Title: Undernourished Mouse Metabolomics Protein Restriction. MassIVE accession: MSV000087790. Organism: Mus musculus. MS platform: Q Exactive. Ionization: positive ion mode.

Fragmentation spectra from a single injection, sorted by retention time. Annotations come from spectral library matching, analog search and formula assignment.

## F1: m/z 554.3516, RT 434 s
BIG PEAKS (>50%): 126.022 [C2H8NO3S+]	151.076 [C9H11O2+]. MID-SIZE PEAKS (10-50%): 95.086 [C7H11+]	123.081 [C8H11O+]	175.113 [C12H15O+]	191.107 [C12H15O2+]. SMALL PEAKS (<10%): 69.070 [C5H9+]	81.070 [C6H9+]	189.128 [C13H17O+]	429.337 [C28H45O3+].
Annotation: Ion C30H52NO6S+, likely [M+H]+ of C30H51NO6S; structure open. Likely class: Prenol lipids. (p = 0.96).
Candidates for C30H51NO6S [M+H]+, with the chance of each: Cc1c(O)cc2c(c1C)OC(C)(CCCC(C)CCCC(C)CCCC(C)C(=O)NCCS(=O)(=O)O)CC2 (in silico), p=0.20; none of these, p=0.80

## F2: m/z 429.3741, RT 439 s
BIG PEAKS (>50%): 149.097 [C10H13O+]	189.128 [C13H17O+]. MID-SIZE PEAKS (10-50%): 151.076 [C9H11O2+]	175.112 [C12H15O+]. SMALL PEAKS (<10%): 93.070 [C7H9+]	95.086 [C7H11+]	121.102 [C9H13+]	174.105	203.144 [C14H19O+]	411.363 [C29H47O+].
Annotation: Composition C29H49O2+; not identified further. Likely class: Prenol lipids. (p = 1.00).
Candidates for C29H48O2 [M+H]+, with the chance of each: CC(C)=CCCC(C)CCCC(C)CCCC1(C)CCc2c(C)c(O)c(C)c(C)c2O1, p=0.09; Cc1cc(C)c2c(c1C)OC(C)(CCCC(C)CCCC(C)CCCC1(C)CO1)CC2 (in silico), p=0.06; Cc1cc(C)c2c(c1C)OC(C)(CCCC(C)CCCC(C)CCCC(C)C=O)CC2 (in silico), p=0.04; none of these, p=0.81

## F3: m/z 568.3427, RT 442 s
BIG PEAKS (>50%): 86.097 [C5H12N+]	104.107 [C5H14NO+]	184.074 [C5H15NO4P+]. MID-SIZE PEAKS (10-50%): 60.081 [C3H10N+]	125.000 [C2H6O4P+]	568.341 [C30H51NO7P+ precursor]. SMALL PEAKS (<10%): 71.073	81.070 [C6H9+]	93.070 [C7H9+]	550.328 [C30H49NO6P+].
Annotation: lysophosphatidylcholine; LPC 22:6; C30H50NO7P; [M+H]+. Double-bond position and branching are not determined.

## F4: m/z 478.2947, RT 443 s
BIG PEAKS (>50%): 104.107 [C5H14NO+]	337.275 [C21H37O3+]. MID-SIZE PEAKS (10-50%): 62.060 [C2H8NO+]	67.055 [C5H7+]	81.070 [C6H9+]	86.097 [C5H12N+]	95.086 [C7H11+]	125.000 [C2H6O4P+]	149.097 [C10H13O+]	184.074 [C5H15NO4P+].
Annotation: Composition C23H45NO7P+; not identified further. Likely class: Glycerophospholipids. (p = 1.00)

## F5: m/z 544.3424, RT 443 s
BIG PEAKS (>50%): 86.097 [C5H12N+]	104.107 [C5H14NO+]	184.074 [C5H15NO4P+]. MID-SIZE PEAKS (10-50%): 60.081 [C3H10N+]	125.000 [C2H6O4P+]	544.341 [C28H51NO7P+ precursor]. SMALL PEAKS (<10%): 67.055 [C5H7+]	71.073	81.070 [C6H9+]	526.331 [C28H49NO6P+].
Annotation: Fragments are those of a lysophosphatidylcholine. Mass fits LPC 20:4, C28H50NO7P, as [M+H]+. Double-bond position and branching are not determined.

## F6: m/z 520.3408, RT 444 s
BIG PEAKS (>50%): 104.107 [C5H14NO+]	184.074 [C5H15NO4P+]. MID-SIZE PEAKS (10-50%): 60.081 [C3H10N+]	86.097 [C5H12N+]	125.000 [C2H6O4P+]	520.341 [C26H51NO7P+ precursor]. SMALL PEAKS (<10%): 67.055 [C5H7+]	71.073	95.086	502.331 [C26H49NO6P+].
Annotation: lysophosphatidylcholine; LPC 18:2; C26H50NO7P; [M+H]+. The chain is known only by its carbons and double bonds.

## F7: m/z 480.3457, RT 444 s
BIG PEAKS (>50%): 104.107 [C5H14NO+]. MID-SIZE PEAKS (10-50%): 86.097 [C5H12N+]	125.000 [C2H6O4P+]	165.092 [C10H13O2+]	184.074 [C5H15NO4P+]	480.345 [C24H51NO6P+ precursor]. SMALL PEAKS (<10%): 60.081 [C3H10N+]	95.086 [C7H11+]	149.097 [C10H13O+]	339.281.
Annotation: Composition C24H51NO6P+; not identified further. Likely class: Glycerophospholipids. (p = 1.00)

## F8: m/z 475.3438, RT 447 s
BIG PEAKS (>50%): 165.092 [C10H13O2+]. MID-SIZE PEAKS (10-50%): 81.070 [C6H9+]	95.086 [C7H11+]	109.102 [C8H13+]	205.123 [C13H17O2+]	457.333 [C29H45O4+]. SMALL PEAKS (<10%): 55.055 [C4H7+]	93.070 [C7H9+]	137.097 [C9H13O+]	149.097 [C10H13O+].
Annotation: Composition C29H47O5+; not identified further. Another ion of the same compound would help confirm this. (p = 0.95)

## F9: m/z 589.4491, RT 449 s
BIG PEAKS (>50%): 589.448 [C36H61O6+ precursor]. MID-SIZE PEAKS (10-50%): 55.055 [C4H7+]	67.054 [C5H7+]	69.070 [C5H9+]	71.086 [C5H11+]	81.070 [C6H9+]	93.070 [C7H9+]	99.081 [C6H11O+]	299.141	466.233.
Annotation: Composition C36H61O6+; not identified further. (p = 0.97)

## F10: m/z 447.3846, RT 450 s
BIG PEAKS (>50%): 149.097 [C10H13O+]	189.128 [C13H17O+]. MID-SIZE PEAKS (10-50%): 151.076 [C9H11O2+]	175.113 [C12H15O+]	203.144 [C14H19O+]	411.364 [C29H47O+]. SMALL PEAKS (<10%): 69.070 [C5H9+]	81.070 [C6H9+]	95.086 [C7H11+]	174.105.
Annotation: Composition C29H51O3+; not identified further. Likely class: Prenol lipids. (p = 1.00)

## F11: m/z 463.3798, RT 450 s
BIG PEAKS (>50%): 149.097 [C10H13O+]. MID-SIZE PEAKS (10-50%): 81.070 [C6H9+]	189.128 [C13H17O+]. SMALL PEAKS (<10%): 69.070 [C5H9+]	79.054 [C6H7+]	93.070 [C7H9+]	95.086 [C7H11+]	121.101 [C9H13+]	137.133 [C10H17+]	155.143 [C10H19O+].
Annotation: Ion C29H51O4+, likely [M+H]+ of C29H50O4; structure open. Likely class: Prenol lipids. (p = 0.95).
Candidates for C29H50O4 [M+H]+, with the chance of each: CC1=C(C)C(=O)C(CCC(C)(O)CCCC(C)CCCC(C)CCCC(C)CO)=C(C)C1=O, p=0.06; Cc1c(C)c2c(c(C)c1O)CCC(C)(CCCC(C)CC(O)CC(C)CCCC(C)(C)O)O2, p=0.04; Cc1cc(C)c2c(c1C)OC(C)(CCCC(C)CCCC(C)(O)CCC(O)C(C)(C)O)CC2 (in silico), p=0.04; Cc1c(C)c2c(c(C)c1O)CCC(C)(CCCC(C)CCCC(C)(O)CCCC(C)(C)O)O2, p=0.04; none of these, p=0.82

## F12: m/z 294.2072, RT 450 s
BIG PEAKS (>50%): 221.118 [C13H17O3+]. MID-SIZE PEAKS (10-50%): 57.070 [C4H9+]	161.097 [C11H13O+]	165.055 [C9H9O3+]	179.108 [C11H15O2+]	203.107. SMALL PEAKS (<10%): 55.018 [C3H3O+]	81.070 [C6H9+]	175.113 [C12H15O+]	277.182 [C17H25O3+].
Annotation: Composition C17H28NO3+; not identified further. Likely class: Benzene and substituted derivatives. (p = 1.00)

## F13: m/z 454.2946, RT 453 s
BIG PEAKS (>50%): 313.274 [C19H37O3+]. MID-SIZE PEAKS (10-50%): 57.070 [C4H9+]	71.086 [C5H11+]	85.101 [C6H13+]	95.086 [C7H11+]. SMALL PEAKS (<10%): 57.034 [C3H5O+]	67.054 [C5H7+]	81.070 [C6H9+]	83.086 [C6H11+]	109.102 [C8H13+].
Annotation: Level 3: LPE 16:0 | C21H44NO7P | [M+H]+. The spectrum gives chain length, not branching or attachment site.

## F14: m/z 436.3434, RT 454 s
BIG PEAKS (>50%): 149.097 [C10H13O+]. MID-SIZE PEAKS (10-50%): 93.070 [C7H9+]	373.274 [C24H37O3+]. SMALL PEAKS (<10%): 79.055 [C6H7+]	81.070 [C6H9+]	95.086 [C7H11+]	119.086 [C9H11+]	121.102 [C9H13+]	137.060 [C8H9O2+]	237.185 [C15H25O2+].
Annotation: Composition C26H46NO4+; not identified further. (p = 0.94)

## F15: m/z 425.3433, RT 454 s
BIG PEAKS (>50%): 165.091 [C10H13O2+]. MID-SIZE PEAKS (10-50%): 67.055 [C5H7+]	69.070 [C5H9+]	81.070 [C6H9+]	95.086 [C7H11+]	107.086 [C8H11+]	109.102 [C8H13+]	149.097 [C10H13O+]	425.343 [C29H45O2+ precursor]. SMALL PEAKS (<10%): 137.096 [C9H13O+].
Annotation: Ion C29H45O2+, likely [M+H]+ of C29H44O2; structure open. Likely class: Prenol lipids. (p = 0.93).
Candidates for C29H44O2 [M+H]+, with the chance of each: alpha-Tocotrienol, CC(C)=CCCC(C)=CCCC(C)=CCCC1(C)CCc2c(C)c(O)c(C)c(C)c2O1, p=0.52; C=CC(=C(C)CCC=C(C)CCCC(C)C)C1(C)CCc2c(C)c(O)c(C)c(C)c2O1, p=0.03; none of these, p=0.45

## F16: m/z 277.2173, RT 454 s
BIG PEAKS (>50%): 67.054 [C5H7+]	79.054 [C6H7+]	81.070 [C6H9+]	93.070 [C7H9+]	107.086 [C8H11+]	179.144 [C12H19O+]	277.217 [C18H29O2+ precursor]. MID-SIZE PEAKS (10-50%): 71.086 [C5H11+]	121.101 [C9H13+]	135.117 [C10H15+].
Annotation: Composition C18H29O2+; not identified further. (p = 1.00)

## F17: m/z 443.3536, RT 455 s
BIG PEAKS (>50%): 165.092 [C10H13O2+]. MID-SIZE PEAKS (10-50%): 55.055 [C4H7+]	67.055 [C5H7+]	69.070 [C5H9+]	81.070 [C6H9+]	95.086 [C7H11+]	109.101 [C8H13+]	149.097 [C10H13O+]	205.122 [C13H17O2+]	425.342 [C29H45O2+].
Annotation: Composition C29H47O3+; not identified further. Likely class: Prenol lipids. (p = 1.00)

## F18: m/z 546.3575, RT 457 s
BIG PEAKS (>50%): 86.097 [C5H12N+]	104.107 [C5H14NO+]	184.074 [C5H15NO4P+]. MID-SIZE PEAKS (10-50%): 60.081 [C3H10N+]	125.000 [C2H6O4P+]	546.356 [C28H53NO7P+ precursor]. SMALL PEAKS (<10%): 67.054	71.073	81.070	528.348 [C28H51NO6P+].
Annotation: lysophosphatidylcholine; LPC 20:3; C28H52NO7P; [M+H]+.

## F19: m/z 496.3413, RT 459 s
BIG PEAKS (>50%): 86.097 [C5H12N+]	104.107 [C5H14NO+]	184.074 [C5H15NO4P+]. MID-SIZE PEAKS (10-50%): 60.081 [C3H10N+]	125.000 [C2H6O4P+]	496.341 [C24H51NO7P+ precursor]. SMALL PEAKS (<10%): 57.070 [C4H9+]	71.073	443.353	478.331 [C24H49NO6P+].
Annotation: LPC 16:0, C24H50NO7P, [M+H]+; lysophosphatidylcholine by its class-specific fragments. The spectrum gives chain length, not branching or attachment site.

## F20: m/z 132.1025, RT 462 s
BIG PEAKS (>50%): 86.097 [C5H12N+]. MID-SIZE PEAKS (10-50%): 88.005	89.002	97.010. SMALL PEAKS (<10%): 69.070 [C5H9+]	78.999	98.008	115.964	117.960	132.102 [C6H14NO2+ precursor].
Annotation: Ion C6H14NO2+, likely [M+H]+ of C6H13NO2; structure open. (p = 1.00).
Candidates for C6H13NO2 [M+H]+, with the chance of each: Leucine, CC(C)CC(N)C(=O)O, p=0.07; Isoleucine, CCC(C)C(N)C(=O)O, p=0.06; Norleucine, CCCCC(N)C(=O)O, p=0.04; none of these, p=0.83

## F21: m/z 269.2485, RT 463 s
BIG PEAKS (>50%): 69.070 [C5H9+]	95.086 [C7H11+]	109.102 [C8H13+]	123.117 [C9H15+]. MID-SIZE PEAKS (10-50%): 55.055 [C4H7+]	81.070 [C6H9+]	83.086 [C6H11+]	127.112 [C8H15O+]	137.133 [C10H17+]	269.249 [C17H33O2+ precursor].
Annotation: Ion C17H33O2+, likely [M+H]+ of C17H32O2; structure open. (p = 0.86).
Candidates for C17H32O2 [M+H]+, with the chance of each: CC(O)CC1C(C)(O)CCC2C(C)(C)CCCC21C, p=0.16; none of these, p=0.84

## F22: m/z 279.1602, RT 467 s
BIG PEAKS (>50%): 149.024 [C8H5O3+]. MID-SIZE PEAKS (10-50%): 219.057. SMALL PEAKS (<10%): 57.070 [C4H9+]	67.055	81.070	95.086	121.029 [C7H5O2+]	173.052	201.047	205.087.
Annotation: Dibutyl phthalate, C16H22O4, [M+H]+, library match (level 2). SMILES CCCCOC(=O)c1ccccc1C(=O)OCCCC Alternative with the same formula: O=C1CCC2(CC1)OOC1(O2)C2CC3CC(C2)CC1C3. Compound class: Benzenoids > Benzene and substituted derivatives.

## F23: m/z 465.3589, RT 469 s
BIG PEAKS (>50%): 149.097 [C10H13O+]	151.076 [C9H11O2+]. MID-SIZE PEAKS (10-50%): 81.070 [C6H9+]	95.086 [C7H11+]	150.100	177.092 [C11H13O2+]	191.107 [C12H15O2+]	205.123 [C13H17O2+]. SMALL PEAKS (<10%): 69.070 [C5H9+]	429.339 [C28H45O3+].
Annotation: Ion C28H49O5+, likely [M+H]+ of C28H48O5; structure open. Likely class: Prenol lipids. (p = 0.92).
Candidates for C28H48O5 [M+H]+, with the chance of each: Cc1c(O)cc2c(c1C)OC(C)(CCCC(C)CCCC(C)(O)CCC(O)C(C)(C)O)CC2 (in silico), p=0.13; Cc1cc(O)c(C)c(CCC(C)(O)CCCC(C)CCCC(C)CCCC(C)C(=O)O)c1O (in silico), p=0.03; none of these, p=0.84

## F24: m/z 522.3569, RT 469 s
BIG PEAKS (>50%): 104.107 [C5H14NO+]	184.073 [C5H15NO4P+]. MID-SIZE PEAKS (10-50%): 60.081 [C3H10N+]	86.096 [C5H12N+]	125.000 [C2H6O4P+]	522.355 [C26H53NO7P+ precursor]. SMALL PEAKS (<10%): 69.070	71.073	98.984	504.345 [C26H51NO6P+].
Annotation: Lipid: LPC 18:1 (C26H52NO7P, [M+H]+).

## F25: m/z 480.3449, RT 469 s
BIG PEAKS (>50%): 86.096 [C5H12N+]	104.107 [C5H14NO+]	125.000 [C2H6O4P+]	480.345 [C24H51NO6P+ precursor]. MID-SIZE PEAKS (10-50%): 60.081 [C3H10N+]	62.060	71.073	149.096	184.073 [C5H15NO4P+]	339.289 [C21H39O3+].
Annotation: Tentative: LPC O-16:1 (C24H50NO6P, [M+H]+). Double-bond position and branching are not determined.

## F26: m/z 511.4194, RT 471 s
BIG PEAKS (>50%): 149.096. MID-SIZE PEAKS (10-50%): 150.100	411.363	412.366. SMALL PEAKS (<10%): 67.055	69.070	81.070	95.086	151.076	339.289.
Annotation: Not annotated.

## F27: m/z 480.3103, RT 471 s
BIG PEAKS (>50%): 86.097 [C5H12N+]	104.107 [C5H14NO+]	125.000 [C2H6O4P+]. MID-SIZE PEAKS (10-50%): 60.081 [C3H10N+]	181.026 [C5H10O5P+]	184.074 [C5H15NO4P+]	339.289 [C21H39O3+]. SMALL PEAKS (<10%): 71.073	98.984 [H4O4P+]	240.100 [C8H19NO5P+].
Annotation: Composition C23H47NO7P+; not identified further. Likely class: Glycerophospholipids. (p = 1.00)

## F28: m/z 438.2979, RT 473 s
BIG PEAKS (>50%): 266.284 [C18H36N+]	284.294 [C18H38NO+]	438.297 [C21H45NO6P+ precursor]. MID-SIZE PEAKS (10-50%): 55.054	69.070	84.081 [C5H10N+]	155.010 [C3H8O5P+]	420.287 [C21H43NO5P+]. SMALL PEAKS (<10%): 98.984 [H4O4P+]	364.259 [C18H39NO4P+].
Annotation: Level 3: C21H44NO6P | [M+H]+ | LPE O-16:1 or isomer. The chain is known only by its carbons and double bonds.

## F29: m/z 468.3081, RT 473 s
BIG PEAKS (>50%): 327.289 [C20H39O3+]. MID-SIZE PEAKS (10-50%): 57.070 [C4H9+]	62.060 [C2H8NO+]	71.086 [C5H11+]	81.070 [C6H9+]	85.101 [C6H13+]	95.085 [C7H11+]. SMALL PEAKS (<10%): 57.034 [C3H5O+]	67.054 [C5H7+]	296.295 [C19H38NO+].
Annotation: lysophosphatidylethanolamine; LPE 17:0; C22H46NO7P; [M+H]+.

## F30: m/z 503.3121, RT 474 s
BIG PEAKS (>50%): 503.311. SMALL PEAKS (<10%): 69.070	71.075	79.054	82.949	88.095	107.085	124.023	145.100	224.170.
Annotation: Unknown.

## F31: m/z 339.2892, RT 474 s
BIG PEAKS (>50%): 67.054 [C5H7+]	81.070 [C6H9+]	95.085 [C7H11+]	339.289 [C21H39O3+ precursor]. MID-SIZE PEAKS (10-50%): 55.054 [C4H7+]	57.034 [C3H5O+]	69.070 [C5H9+]	83.085 [C6H11+]	93.070 [C7H9+]	109.101 [C8H13+].
Annotation: Composition C21H39O3+; not identified further. Likely class: Glycerolipids. May be an in-source fragment. (p = 1.00)

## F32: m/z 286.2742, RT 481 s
BIG PEAKS (>50%): 62.060 [C2H8NO+]. MID-SIZE PEAKS (10-50%): 57.070 [C4H9+]	286.273 [C17H36NO2+ precursor]. SMALL PEAKS (<10%): 69.070 [C5H9+]	71.085 [C5H11+]	81.070 [C6H9+]	85.101 [C6H13+]	95.085 [C7H11+]	268.263 [C17H34NO+]	269.247 [C17H33O2+].
Annotation: Putatively Pentadecanoyl Ethanolamide (C17H35NO2, [M+H]+): CCCCCCCCCCCCCCC(=O)NCCO Shorthand NAE 15:0. Chain isomers are possible. Belongs to Organic nitrogen compounds / Organonitrogen compounds.

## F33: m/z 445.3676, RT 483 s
BIG PEAKS (>50%): 165.091 [C10H13O2+]. MID-SIZE PEAKS (10-50%): 95.086 [C7H11+]	149.096 [C10H13O+]	165.055 [C9H9O3+]	205.121 [C13H17O2+]. SMALL PEAKS (<10%): 69.070 [C5H9+]	81.070 [C6H9+]	109.101 [C8H13+]	137.096 [C9H13O+]	427.359 [C29H47O2+].
Annotation: Composition C29H49O3+; not identified further. Likely class: Prenol lipids. May be an in-source fragment. (p = 0.95)

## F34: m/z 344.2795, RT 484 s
BIG PEAKS (>50%): 76.039 [C2H6NO2+]. MID-SIZE PEAKS (10-50%): 55.054 [C4H7+]	69.070 [C5H9+]	81.070 [C6H9+]	83.085 [C6H11+]	95.085 [C7H11+]	97.101 [C7H13+]	326.268 [C19H36NO3+]. SMALL PEAKS (<10%): 109.101 [C8H13+]	135.117 [C10H15+].
Annotation: Composition C19H38NO4+; not identified further. Likely class: Carboxylic acids and derivatives. (p = 1.00)

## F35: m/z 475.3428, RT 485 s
BIG PEAKS (>50%): 165.091 [C10H13O2+]. MID-SIZE PEAKS (10-50%): 69.070 [C5H9+]	81.070 [C6H9+]	95.086 [C7H11+]	109.101 [C8H13+]	149.096 [C10H13O+]	177.091 [C11H13O2+]	205.122 [C13H17O2+]	475.341 [C29H47O5+ precursor]. SMALL PEAKS (<10%): 163.112 [C11H15O+].
Annotation: Composition C29H47O5+; not identified further. Likely class: Prenol lipids. (p = 0.99)

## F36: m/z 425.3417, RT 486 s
BIG PEAKS (>50%): 165.091 [C10H13O2+]. MID-SIZE PEAKS (10-50%): 69.070 [C5H9+]	81.070 [C6H9+]	95.086 [C7H11+]	109.101 [C8H13+]	425.340 [C29H45O2+ precursor]. SMALL PEAKS (<10%): 55.054 [C4H7+]	67.054 [C5H7+]	123.117 [C9H15+]	217.122 [C14H17O2+].
Annotation: Composition C29H45O2+; not identified further. Another ion of the same compound would help confirm this. (p = 0.91)

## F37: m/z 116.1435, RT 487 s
BIG PEAKS (>50%): 116.143 [C7H18N+ precursor]. MID-SIZE PEAKS (10-50%): 74.096 [C4H12N+]	98.096. SMALL PEAKS (<10%): 56.049	57.070	60.045	70.065	72.081 [C4H10N+]	81.070	100.112.
Annotation: Ion C7H18N+, likely [M+H]+ of C7H17N; structure open. Likely class: Organonitrogen compounds. (p = 0.99).
Candidates for C7H17N [M+H]+, with the chance of each: N,N-diethylpropan-2-amine, CCN(CC)C(C)C, p=0.10; CCCN(CC)CC, p=0.06; none of these, p=0.84

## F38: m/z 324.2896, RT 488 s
BIG PEAKS (>50%): 62.060 [C2H8NO+]. MID-SIZE PEAKS (10-50%): 67.054 [C5H7+]	81.070 [C6H9+]	82.065 [C5H8N+]	95.085 [C7H11+]	264.268 [C18H34N+]	324.289 [C20H38NO2+ precursor]. SMALL PEAKS (<10%): 69.070 [C5H9+]	79.054 [C6H7+]	306.278 [C20H36NO+].
Annotation: Level 3: NAE 18:2 | C20H37NO2 | [M+H]+. Double-bond position and branching are not determined.
